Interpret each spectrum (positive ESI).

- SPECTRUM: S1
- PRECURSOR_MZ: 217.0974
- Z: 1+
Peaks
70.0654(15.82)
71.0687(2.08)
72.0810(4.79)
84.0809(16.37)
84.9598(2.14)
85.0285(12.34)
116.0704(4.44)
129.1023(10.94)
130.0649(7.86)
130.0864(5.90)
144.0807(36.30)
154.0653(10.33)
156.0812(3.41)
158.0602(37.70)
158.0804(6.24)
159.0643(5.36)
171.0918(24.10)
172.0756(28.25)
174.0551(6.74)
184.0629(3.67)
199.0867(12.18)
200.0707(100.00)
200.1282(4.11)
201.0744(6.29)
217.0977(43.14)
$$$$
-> Ion formula C12H13N2O2+; adduct and structure open. Elutes at 23 s.
Annotated peaks: 217.0977 C12H13N2O2+ (precursor); 200.0707 C12H10NO2+ (NH3 lost); 199.0867 C12H11N2O+ (H2O lost); 174.0551 C10H8NO2+ (C2H5N lost); 172.0756 C11H10NO+ (CH3NO lost); 171.0918 C11H11N2+ (CH2O2 lost); 158.0602 C10H8NO+ (C2H5NO lost); 154.0653 C11H8N+ (CH5NO2 lost); 144.0807 C10H10N+ (C2H3NO2 lost); 130.0649 C9H8N+ (C3H5NO2 lost); 85.0285 C4H5O2+; 70.0654 C4H8N+

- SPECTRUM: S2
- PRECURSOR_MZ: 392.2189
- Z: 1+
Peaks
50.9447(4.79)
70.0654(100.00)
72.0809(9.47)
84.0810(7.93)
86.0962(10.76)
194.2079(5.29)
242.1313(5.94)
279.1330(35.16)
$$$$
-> Likely formula C20H29N3O5 ([M+H]+, ion C20H30N3O5+). Elutes at 149 s.
Chance of each structure for C20H29N3O5 [M+H]+: 7% Ile-Pro-Tyr, CCC(C)C(N)C(=O)N1CCCC1C(=O)NC(Cc1ccc(O)cc1)C(=O)O; 6% Leu-Pro-Tyr, CC(C)CC(N)C(=O)N1CCCC1C(=O)NC(Cc1ccc(O)cc1)C(=O)O; 87% none of these
Annotated peaks: 279.1330 C14H19N2O4+; 86.0962 C5H12N+; 84.0810 C5H10N+; 72.0809 C4H10N+; 70.0654 C4H8N+

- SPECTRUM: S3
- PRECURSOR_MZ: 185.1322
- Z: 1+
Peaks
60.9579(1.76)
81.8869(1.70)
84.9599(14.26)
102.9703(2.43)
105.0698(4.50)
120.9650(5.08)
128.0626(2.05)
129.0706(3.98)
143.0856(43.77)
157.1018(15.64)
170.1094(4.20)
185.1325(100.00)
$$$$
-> Ion formula C14H17+; adduct and structure open. Elutes at 308 s.
Annotated peaks: 185.1325 C14H17+ (precursor); 157.1018 C12H13+ (C2H4 lost); 143.0856 C11H11+ (C3H6 lost); 129.0706 C10H9+ (C4H8 lost); 105.0698 C8H9+ (C6H8 lost)

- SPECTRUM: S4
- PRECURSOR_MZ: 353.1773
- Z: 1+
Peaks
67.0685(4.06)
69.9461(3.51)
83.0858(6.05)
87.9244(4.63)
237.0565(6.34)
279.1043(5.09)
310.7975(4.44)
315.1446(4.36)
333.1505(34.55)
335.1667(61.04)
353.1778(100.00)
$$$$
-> Ion formula probably C20H22FN4O+. Elutes at 386 s.
Annotated peaks: 353.1778 C20H22FN4O+ (precursor); 335.1667 C20H20FN4+ (H2O lost); 279.1043 C16H12FN4+ (C4H10O lost); 237.0565 C13H6FN4+; 83.0858 C6H11+

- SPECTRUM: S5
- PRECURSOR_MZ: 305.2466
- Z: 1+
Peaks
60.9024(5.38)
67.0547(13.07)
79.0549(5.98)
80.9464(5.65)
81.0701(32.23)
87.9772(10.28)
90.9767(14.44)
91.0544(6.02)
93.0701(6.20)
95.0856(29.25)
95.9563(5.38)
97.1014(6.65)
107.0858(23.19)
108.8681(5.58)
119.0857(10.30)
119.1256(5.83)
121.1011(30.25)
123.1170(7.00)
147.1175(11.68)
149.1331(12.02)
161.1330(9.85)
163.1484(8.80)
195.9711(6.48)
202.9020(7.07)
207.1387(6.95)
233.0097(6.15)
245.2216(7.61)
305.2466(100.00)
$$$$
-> Ion formula C20H33O2+; adduct and structure open. Elutes at 465 s.
Annotated peaks: 305.2466 C20H33O2+ (precursor); 207.1387 C13H19O2+ (C7H14 lost); 163.1484 C12H19+; 161.1330 C12H17+; 149.1331 C11H17+; 147.1175 C11H15+; 123.1170 C9H15+; 121.1011 C9H13+; 119.0857 C9H11+; 107.0858 C8H11+; 97.1014 C7H13+; 95.0856 C7H11+; 93.0701 C7H9+; 91.0544 C7H7+; 81.0701 C6H9+; 79.0549 C6H7+; 67.0547 C5H7+

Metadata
Sample origin: Rattus
Mass spectrometer: Q Exactive
Preparation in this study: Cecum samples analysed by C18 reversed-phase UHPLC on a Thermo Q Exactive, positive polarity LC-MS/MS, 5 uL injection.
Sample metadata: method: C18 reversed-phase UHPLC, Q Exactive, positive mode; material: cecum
Study: SEED - Rat Cecum
Repository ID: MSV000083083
